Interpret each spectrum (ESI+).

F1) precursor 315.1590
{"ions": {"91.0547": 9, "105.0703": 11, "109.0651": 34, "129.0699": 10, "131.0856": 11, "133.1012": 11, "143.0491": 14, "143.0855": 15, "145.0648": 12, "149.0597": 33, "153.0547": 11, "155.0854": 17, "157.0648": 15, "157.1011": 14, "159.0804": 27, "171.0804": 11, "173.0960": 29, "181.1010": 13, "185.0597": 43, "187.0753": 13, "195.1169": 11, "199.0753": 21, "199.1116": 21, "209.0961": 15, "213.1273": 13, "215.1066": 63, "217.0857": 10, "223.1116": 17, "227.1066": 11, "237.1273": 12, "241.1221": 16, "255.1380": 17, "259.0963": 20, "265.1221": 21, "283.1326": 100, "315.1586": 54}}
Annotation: Composition C19H23O4+; not identified further. Confidence 0.99. Observed at 597 s.
Assigned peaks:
m/z 91.0547 C7H7+
m/z 105.0703 C8H9+
m/z 109.0651 C7H9O+
m/z 129.0699 C10H9+
m/z 131.0856 C10H11+
m/z 133.1012 C10H13+
m/z 143.0491 C10H7O+
m/z 143.0855 C11H11+
m/z 145.0648 C10H9O+
m/z 149.0597 C9H9O2+
m/z 153.0547 C8H9O3+
m/z 155.0854 C12H11+
m/z 157.0648 C11H9O+
m/z 157.1011 C12H13+
m/z 159.0804 C11H11O+
m/z 171.0804 C12H11O+
m/z 173.0960 C12H13O+
m/z 181.1010 C14H13+
m/z 185.0597 C12H9O2+
m/z 187.0753 C12H11O2+
m/z 195.1169 C15H15+
m/z 199.0753 C13H11O2+
m/z 199.1116 C14H15O+
m/z 209.0961 C15H13O+
m/z 213.1273 C15H17O+
m/z 215.1066 C14H15O2+
m/z 217.0857 C13H13O3+
m/z 223.1116 C16H15O+
m/z 227.1066 C15H15O2+
m/z 237.1273 C17H17O+
m/z 241.1221 C16H17O2+
m/z 255.1380 C17H19O2+
m/z 259.0963 C15H15O4+
m/z 265.1221 C18H17O2+
m/z 283.1326 C18H19O3+
m/z 315.1586 precursor

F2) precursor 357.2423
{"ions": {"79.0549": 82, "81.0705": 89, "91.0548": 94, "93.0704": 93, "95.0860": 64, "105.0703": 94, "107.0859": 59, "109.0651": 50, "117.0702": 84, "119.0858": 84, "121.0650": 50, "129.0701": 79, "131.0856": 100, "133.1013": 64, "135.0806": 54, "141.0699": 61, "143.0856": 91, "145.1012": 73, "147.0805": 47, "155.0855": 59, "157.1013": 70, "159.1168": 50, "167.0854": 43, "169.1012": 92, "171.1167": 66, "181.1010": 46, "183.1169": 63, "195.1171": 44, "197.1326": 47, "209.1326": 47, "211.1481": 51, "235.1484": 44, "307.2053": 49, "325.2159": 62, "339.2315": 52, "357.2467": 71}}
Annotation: No annotation. Observed at 601 s.

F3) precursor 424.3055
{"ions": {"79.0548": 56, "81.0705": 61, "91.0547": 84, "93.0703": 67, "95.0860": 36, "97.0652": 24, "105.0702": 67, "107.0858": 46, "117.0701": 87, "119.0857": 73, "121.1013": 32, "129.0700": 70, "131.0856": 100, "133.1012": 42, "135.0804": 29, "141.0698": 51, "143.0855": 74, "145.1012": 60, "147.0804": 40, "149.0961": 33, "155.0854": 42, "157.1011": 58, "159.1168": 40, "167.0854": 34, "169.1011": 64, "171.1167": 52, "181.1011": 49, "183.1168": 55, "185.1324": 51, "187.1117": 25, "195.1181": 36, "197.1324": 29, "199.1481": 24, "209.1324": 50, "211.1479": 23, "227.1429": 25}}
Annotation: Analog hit: cholic acid | CC(CCC(=O)O)C1CCC2C3C(O)CC4CC(O)CCC4(C)C3CC(O)C12C | [M+NH4]+ | delta -2.0157 | -H2. (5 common, 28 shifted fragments) So [M+NH4]+ of C24H38O5. The scaffold is a hypothesis. Observed at 602 s.
Assigned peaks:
m/z 79.0548 C6H7+
m/z 81.0705 C6H9+
m/z 91.0547 C7H7+
m/z 93.0703 C7H9+
m/z 95.0860 C7H11+
m/z 105.0702 C8H9+
m/z 107.0858 C8H11+
m/z 117.0701 C9H9+
m/z 119.0857 C9H11+
m/z 121.1013 C9H13+
m/z 129.0700 C10H9+
m/z 131.0856 C10H11+
m/z 133.1012 C10H13+
m/z 141.0698 C11H9+
m/z 143.0855 C11H11+
m/z 145.1012 C11H13+
m/z 147.0804 C10H11O+
m/z 149.0961 C10H13O+
m/z 155.0854 C12H11+
m/z 157.1011 C12H13+
m/z 159.1168 C12H15+
m/z 167.0854 C13H11+
m/z 169.1011 C13H13+
m/z 171.1167 C13H15+
m/z 181.1011 C14H13+
m/z 183.1168 C14H15+
m/z 185.1324 C14H17+
m/z 187.1117 C13H15O+
m/z 197.1324 C15H17+
m/z 199.1481 C15H19+
m/z 209.1324 C16H17+
m/z 211.1479 C16H19+
m/z 227.1429 C16H19O+

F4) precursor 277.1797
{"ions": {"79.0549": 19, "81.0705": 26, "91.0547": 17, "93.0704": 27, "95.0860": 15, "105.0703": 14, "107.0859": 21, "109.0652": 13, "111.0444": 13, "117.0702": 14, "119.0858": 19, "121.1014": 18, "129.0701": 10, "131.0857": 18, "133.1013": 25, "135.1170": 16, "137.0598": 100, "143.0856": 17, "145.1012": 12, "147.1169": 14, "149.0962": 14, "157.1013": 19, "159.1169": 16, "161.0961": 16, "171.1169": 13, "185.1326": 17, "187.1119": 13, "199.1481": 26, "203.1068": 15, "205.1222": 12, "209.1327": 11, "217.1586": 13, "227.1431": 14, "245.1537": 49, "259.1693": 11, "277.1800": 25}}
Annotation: Composition C17H25O3+; not identified further. Confidence 1.00. Observed at 603 s.
Assigned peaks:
m/z 79.0549 C6H7+
m/z 81.0705 C6H9+
m/z 91.0547 C7H7+
m/z 93.0704 C7H9+
m/z 95.0860 C7H11+
m/z 105.0703 C8H9+
m/z 107.0859 C8H11+
m/z 109.0652 C7H9O+
m/z 111.0444 C6H7O2+
m/z 117.0702 C9H9+
m/z 119.0858 C9H11+
m/z 121.1014 C9H13+
m/z 129.0701 C10H9+
m/z 131.0857 C10H11+
m/z 133.1013 C10H13+
m/z 135.1170 C10H15+
m/z 137.0598 C8H9O2+
m/z 143.0856 C11H11+
m/z 145.1012 C11H13+
m/z 147.1169 C11H15+
m/z 149.0962 C10H13O+
m/z 157.1013 C12H13+
m/z 159.1169 C12H15+
m/z 161.0961 C11H13O+
m/z 171.1169 C13H15+
m/z 185.1326 C14H17+
m/z 187.1119 C13H15O+
m/z 199.1481 C15H19+
m/z 203.1068 C13H15O2+
m/z 205.1222 C13H17O2+
m/z 209.1327 C16H17+
m/z 217.1586 C15H21O+
m/z 227.1431 C16H19O+
m/z 245.1537 C16H21O2+
m/z 259.1693 C17H23O2+
m/z 277.1800 precursor

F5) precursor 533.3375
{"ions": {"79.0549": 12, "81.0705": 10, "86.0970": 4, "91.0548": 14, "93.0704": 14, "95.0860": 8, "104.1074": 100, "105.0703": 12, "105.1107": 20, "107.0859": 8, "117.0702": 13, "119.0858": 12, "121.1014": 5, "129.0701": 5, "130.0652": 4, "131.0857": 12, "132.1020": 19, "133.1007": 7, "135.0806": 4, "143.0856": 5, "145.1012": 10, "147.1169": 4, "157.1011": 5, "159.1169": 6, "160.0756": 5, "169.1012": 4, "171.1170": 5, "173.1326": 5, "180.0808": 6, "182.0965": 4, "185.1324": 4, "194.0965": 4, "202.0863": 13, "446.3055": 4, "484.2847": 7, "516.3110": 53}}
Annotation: Tentative composition C33H45N2O4+. Confidence 0.52. Observed at 604 s.
Assigned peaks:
m/z 79.0549 C6H7+
m/z 81.0705 C6H9+
m/z 86.0970 C5H12N+
m/z 91.0548 C7H7+
m/z 93.0704 C7H9+
m/z 95.0860 C7H11+
m/z 104.1074 C5H14NO+
m/z 105.0703 C8H9+
m/z 107.0859 C8H11+
m/z 117.0702 C9H9+
m/z 119.0858 C9H11+
m/z 121.1014 C9H13+
m/z 129.0701 C10H9+
m/z 130.0652 C9H8N+
m/z 131.0857 C10H11+
m/z 132.1020 C6H14NO2+
m/z 133.1007 C10H13+
m/z 135.0806 C9H11O+
m/z 143.0856 C11H11+
m/z 145.1012 C11H13+
m/z 157.1011 C12H13+
m/z 159.1169 C12H15+
m/z 160.0756 C10H10NO+
m/z 171.1170 C13H15+
m/z 173.1326 C13H17+
m/z 180.0808 C13H10N+
m/z 202.0863 C12H12NO2+
m/z 446.3055 C30H40NO2+
m/z 484.2847 C32H38NO3+
m/z 516.3110 C33H42NO4+

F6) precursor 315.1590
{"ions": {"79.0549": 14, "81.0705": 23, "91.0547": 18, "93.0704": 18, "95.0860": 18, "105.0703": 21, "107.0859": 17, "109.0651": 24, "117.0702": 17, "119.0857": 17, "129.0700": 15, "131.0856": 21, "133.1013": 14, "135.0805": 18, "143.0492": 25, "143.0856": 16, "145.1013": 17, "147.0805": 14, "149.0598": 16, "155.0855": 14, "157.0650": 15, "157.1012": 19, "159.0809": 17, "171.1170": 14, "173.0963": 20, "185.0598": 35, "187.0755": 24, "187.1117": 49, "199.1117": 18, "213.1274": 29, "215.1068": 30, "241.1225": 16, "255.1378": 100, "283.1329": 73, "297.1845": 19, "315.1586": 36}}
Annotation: Composition C19H23O4+; not identified further. Confidence 0.99. Observed at 604 s.
Assigned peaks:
m/z 79.0549 C6H7+
m/z 81.0705 C6H9+
m/z 91.0547 C7H7+
m/z 93.0704 C7H9+
m/z 95.0860 C7H11+
m/z 105.0703 C8H9+
m/z 107.0859 C8H11+
m/z 109.0651 C7H9O+
m/z 117.0702 C9H9+
m/z 119.0857 C9H11+
m/z 129.0700 C10H9+
m/z 131.0856 C10H11+
m/z 133.1013 C10H13+
m/z 135.0805 C9H11O+
m/z 143.0492 C10H7O+
m/z 143.0856 C11H11+
m/z 145.1013 C11H13+
m/z 147.0805 C10H11O+
m/z 149.0598 C9H9O2+
m/z 155.0855 C12H11+
m/z 157.0650 C11H9O+
m/z 157.1012 C12H13+
m/z 159.0809 C11H11O+
m/z 171.1170 C13H15+
m/z 173.0963 C12H13O+
m/z 185.0598 C12H9O2+
m/z 187.0755 C12H11O2+
m/z 187.1117 C13H15O+
m/z 199.1117 C14H15O+
m/z 213.1274 C15H17O+
m/z 215.1068 C14H15O2+
m/z 241.1225 C16H17O2+
m/z 255.1378 C17H19O2+
m/z 283.1329 C18H19O3+
m/z 315.1586 precursor

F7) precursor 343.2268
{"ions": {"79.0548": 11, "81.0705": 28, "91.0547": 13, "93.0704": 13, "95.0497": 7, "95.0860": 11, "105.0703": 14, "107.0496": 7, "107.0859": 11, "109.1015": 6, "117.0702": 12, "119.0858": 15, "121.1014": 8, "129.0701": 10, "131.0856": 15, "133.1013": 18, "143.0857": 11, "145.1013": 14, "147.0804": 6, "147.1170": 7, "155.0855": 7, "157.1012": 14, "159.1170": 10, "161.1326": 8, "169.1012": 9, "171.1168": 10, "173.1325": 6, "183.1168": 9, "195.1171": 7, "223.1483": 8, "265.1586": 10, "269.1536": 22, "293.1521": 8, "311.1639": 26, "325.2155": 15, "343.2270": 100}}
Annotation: Composition C22H31O3+; not identified further. Confidence 1.00. Observed at 606 s.
Assigned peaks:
m/z 79.0548 C6H7+
m/z 81.0705 C6H9+
m/z 91.0547 C7H7+
m/z 93.0704 C7H9+
m/z 95.0497 C6H7O+
m/z 95.0860 C7H11+
m/z 105.0703 C8H9+
m/z 107.0496 C7H7O+
m/z 107.0859 C8H11+
m/z 109.1015 C8H13+
m/z 117.0702 C9H9+
m/z 119.0858 C9H11+
m/z 121.1014 C9H13+
m/z 129.0701 C10H9+
m/z 131.0856 C10H11+
m/z 133.1013 C10H13+
m/z 143.0857 C11H11+
m/z 145.1013 C11H13+
m/z 147.0804 C10H11O+
m/z 147.1170 C11H15+
m/z 155.0855 C12H11+
m/z 157.1012 C12H13+
m/z 159.1170 C12H15+
m/z 161.1326 C12H17+
m/z 169.1012 C13H13+
m/z 171.1168 C13H15+
m/z 173.1325 C13H17+
m/z 183.1168 C14H15+
m/z 195.1171 C15H15+
m/z 223.1483 C17H19+
m/z 265.1586 C19H21O+
m/z 269.1536 C18H21O2+
m/z 325.2155 C22H29O2+
m/z 343.2270 precursor

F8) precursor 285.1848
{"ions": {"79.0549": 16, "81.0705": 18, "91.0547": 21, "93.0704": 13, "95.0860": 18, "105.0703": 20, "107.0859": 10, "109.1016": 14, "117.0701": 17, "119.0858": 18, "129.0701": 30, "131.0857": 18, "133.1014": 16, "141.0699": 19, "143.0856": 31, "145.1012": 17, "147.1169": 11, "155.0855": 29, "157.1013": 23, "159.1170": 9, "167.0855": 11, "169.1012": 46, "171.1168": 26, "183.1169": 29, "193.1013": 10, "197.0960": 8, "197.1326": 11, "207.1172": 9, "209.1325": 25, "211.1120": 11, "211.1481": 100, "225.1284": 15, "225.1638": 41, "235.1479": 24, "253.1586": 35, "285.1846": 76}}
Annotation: Composition C19H25O2+; not identified further. Confidence 1.00. Observed at 606 s.
Assigned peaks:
m/z 79.0549 C6H7+
m/z 81.0705 C6H9+
m/z 91.0547 C7H7+
m/z 93.0704 C7H9+
m/z 95.0860 C7H11+
m/z 105.0703 C8H9+
m/z 107.0859 C8H11+
m/z 109.1016 C8H13+
m/z 117.0701 C9H9+
m/z 119.0858 C9H11+
m/z 129.0701 C10H9+
m/z 131.0857 C10H11+
m/z 133.1014 C10H13+
m/z 141.0699 C11H9+
m/z 143.0856 C11H11+
m/z 145.1012 C11H13+
m/z 147.1169 C11H15+
m/z 155.0855 C12H11+
m/z 157.1013 C12H13+
m/z 159.1170 C12H15+
m/z 167.0855 C13H11+
m/z 169.1012 C13H13+
m/z 171.1168 C13H15+
m/z 183.1169 C14H15+
m/z 197.0960 C14H13O+
m/z 197.1326 C15H17+
m/z 207.1172 C16H15+
m/z 209.1325 C16H17+
m/z 211.1120 C15H15O+
m/z 211.1481 C16H19+
m/z 225.1284 C16H17O+
m/z 225.1638 C17H21+
m/z 235.1479 C18H19+
m/z 253.1586 C18H21O+
m/z 285.1846 precursor

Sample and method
Study organism: Lingulodinium
Instrument: Q Exactive
Study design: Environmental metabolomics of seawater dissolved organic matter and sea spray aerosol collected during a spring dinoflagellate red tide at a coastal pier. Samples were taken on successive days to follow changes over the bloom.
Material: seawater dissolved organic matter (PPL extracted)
Method: positive mode
Setting: coastal pier, red tide bloom
Study: Environmental Metabolomics from Red Tide, Spring 2020 at Scripps Pier (San Diego, Southern California), TOM + SSA
Repository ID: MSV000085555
